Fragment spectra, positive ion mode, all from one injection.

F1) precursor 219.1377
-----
50.9494;1.5%
57.0703;19.1% C4H9+
71.0866;1.7%
83.0492;24.3% C5H7O+
83.0856;4.2% C6H11+
93.0698;3.0% C7H9+
95.0855;2.1%
105.0699;1.9%
107.0492;2.0%
107.0853;12.2% C8H11+
109.0647;61.5% C7H9O+
109.1012;3.2% C8H13+
111.0803;4.9% C7H11O+
121.1007;3.9% C9H13+ loss of C5H6O2
133.1011;3.2% C10H13+ loss of C4H6O2
135.0802;20.5% C9H11O+ loss of C5H8O
135.1168;2.1%
136.9635;3.3%
149.1320;4.8% C11H17+ loss of C3H2O2
153.9370;2.8%
154.9738;23.1%
155.9331;10.7%
157.0563;2.0%
159.1166;13.1% C12H15+ loss of C2H4O2
161.0963;8.4% C11H13O+ loss of C3H6O
163.0753;34.4% C10H11O2+ loss of C4H8
173.1320;20.6% C13H17+ loss of CH2O2
177.1276;3.9% C12H17O+ loss of C2H2O
186.1042;8.3% C13H14O+•
191.1425;46.4% C13H19O+ loss of CO
201.1269;30.1% C14H17O+ loss of H2O
219.1380;100.0% precursor
-----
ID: Composition C14H19O2+; not identified further. Confidence 0.99. RT = 141 s

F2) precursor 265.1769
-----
50.9011;5.0%
57.0703;7.5% C4H9+
94.9567;5.8%
121.1009;6.3% C9H13+
123.1166;6.2% C9H15+
124.0217;6.0%
207.1353;91.2% C11H20NaO2+ loss of C3H6O
265.1770;100.0% precursor
-----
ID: Composition C14H26NaO3+; not identified further. Confidence 0.95. RT = 136 s

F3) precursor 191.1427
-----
55.0182;1.2%
57.0703;38.4% C4H9+
69.0702;2.4% C5H9+
79.0540;1.8% C6H7+
83.0856;5.4% C6H11+
91.0540;1.3%
93.0700;5.4% C7H9+ loss of C6H10O
95.0855;4.8% C7H11+ loss of C6H8O
105.0696;5.7% C8H9+ loss of C5H10O
107.0487;1.9% C7H7O+ loss of C6H12
107.0851;12.5% C8H11+ loss of C5H8O
109.0649;1.7% C7H9O+ loss of C6H10
109.1013;2.8% C8H13+ loss of C5H6O
111.0802;2.5% C7H11O+ loss of C6H8
119.0853;6.0% C9H11+ loss of C4H8O
121.1010;22.5% C9H13+ loss of C4H6O
131.0853;10.1% C10H11+ loss of C3H8O
133.0648;1.6% C9H9O+ loss of C4H10
133.1013;13.2% C10H13+ loss of C3H6O
135.0803;24.0% C9H11O+ loss of C4H8
135.1165;6.6% C10H15+ loss of C3H4O
143.0853;2.3% C11H11+ loss of C2H8O
144.0945;1.4%
145.1010;9.5% C11H13+ loss of C2H6O
149.0956;2.1% C10H13O+ loss of C3H6
149.1321;2.2% C11H17+ loss of C2H2O
151.8547;1.4%
158.1092;10.8% C12H14+•
163.1480;10.1% C12H19+ loss of CO
163.1911;1.2%
167.9505;2.5%
168.9460;2.6%
173.1323;37.0% C13H17+ loss of H2O
179.1503;1.5%
191.1429;100.0% precursor
-----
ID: Composition C13H19O+; not identified further. Confidence 1.00. RT = 141 s

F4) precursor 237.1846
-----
57.0703;6.9% C4H9+
69.0701;24.4% C5H9+
81.0700;9.7% C6H9+
83.0856;8.4% C6H11+
95.0855;36.7% C7H11+
97.0647;8.4% C6H9O+
99.0804;7.2% C6H11O+
107.0852;36.2% C8H11+
109.1012;52.7% C8H13+
111.0437;7.7% C6H7O2+
111.0803;39.7% C7H11O+
113.0960;9.8% C7H13O+
119.0856;10.5% C9H11+
121.1010;58.4% C9H13+
123.0803;21.2% C8H11O+
123.1166;10.2% C9H15+
125.0960;9.6% C8H13O+
133.1015;10.6% C10H13+
135.1165;19.6% C10H15+
137.0960;76.2% C9H13O+
149.1334;7.0% C11H17+ loss of C4H8O2
151.1115;42.8% C10H15O+ loss of C5H10O
154.1224;10.1%
159.1170;16.8% C12H15+ loss of C3H10O2
161.1324;54.3% C12H17+ loss of C3H8O2
163.1126;6.5% C11H15O+ loss of C4H10O
175.1487;31.7% C13H19+ loss of C2H6O2
177.1273;28.1% C12H17O+ loss of C3H8O
177.1641;56.2% C13H21+ loss of C2H4O2
179.1429;55.8% C12H19O+ loss of C3H6O
182.1543;7.8%
196.1700;7.7%
201.1636;24.6% C15H21+ loss of 2 H2O
209.1167;8.4%
219.1742;52.9% C15H23O+ loss of H2O
237.1850;100.0% precursor
-----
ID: Composition C15H25O2+; not identified further. Likely class: Prenol lipids. Confidence 1.00. RT = 143 s

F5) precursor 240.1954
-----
55.0548;6.9% C4H7+
57.0702;22.3% C4H9+
69.0702;8.5% C5H9+
71.0491;6.0% C4H7O+
72.0739;5.4%
85.1012;5.1% C6H13+
88.0754;6.9% C4H10NO+
93.0702;6.4% C7H9+
97.1014;6.3% C7H13+
109.1011;7.8% C8H13+
167.1427;6.0% C11H19O+ loss of C3H7NO
200.2007;100.0%
240.1972;24.2% precursor
-----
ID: Ion formula probably C14H26NO2+. Confidence 0.86. RT = 150 s

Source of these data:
Mass spectrometer: Q Exactive
Run type: blank
Method: C18 positive mode Q Exactive
Data set: ONR Primary - Human-Plasma
Tags: GNPS, metabolomics, sleep, humans
